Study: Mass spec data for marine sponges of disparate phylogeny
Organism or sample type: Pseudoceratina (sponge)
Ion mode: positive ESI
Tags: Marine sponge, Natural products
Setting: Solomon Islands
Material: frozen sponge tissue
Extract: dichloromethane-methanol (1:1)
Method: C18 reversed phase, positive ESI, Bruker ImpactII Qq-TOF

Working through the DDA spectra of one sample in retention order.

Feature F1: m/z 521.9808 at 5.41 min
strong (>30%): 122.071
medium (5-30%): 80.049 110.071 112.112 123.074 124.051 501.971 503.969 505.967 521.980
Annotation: Formula only (level 4): ion C17H10BrFN7O7+; adduct uncertain.
Assigned peaks: 521.980 precursor; 503.969 C17H8BrFN7O6+ (loss of H2O); 501.971 C17H9BrN7O7+ (loss of HF)

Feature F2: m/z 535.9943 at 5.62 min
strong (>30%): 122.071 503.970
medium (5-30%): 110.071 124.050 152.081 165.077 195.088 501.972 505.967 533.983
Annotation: Ion C17H16BrFN3O11+; neutral C17H15BrFN3O11, RDBE 11; structure open.
Assigned peaks: 503.970 C16H12BrFN3O10+ (loss of CH4O); 501.972 C16H13BrN3O11+ (loss of CH3F)

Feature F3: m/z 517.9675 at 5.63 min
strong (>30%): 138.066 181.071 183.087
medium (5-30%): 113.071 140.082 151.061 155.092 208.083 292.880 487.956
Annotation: C16H18Br2N5O5+; most likely C16H17Br2N5O5 as [M+H]+. No structure assigned. Confidence 0.95.
Assigned peaks: 487.956 C15H16Br2N5O4+ (loss of CH2O); 292.880 C8H7Br2O2+; 208.083 C8H10N5O2+; 183.087 C7H11N4O2+; 181.071 C7H9N4O2+; 155.092 C6H11N4O+; 140.082 C6H10N3O+; 138.066 C6H8N3O+; 113.071 C5H9N2O+
Ranked candidates for C16H17Br2N5O5 [M+H]+: COC1=C(Br)C(=O)C2(C=C1Br)CC(C(=O)NCCCC1NC(N)=NC1=O)=NO2 (in silico), p=0.15; something else, p=0.85
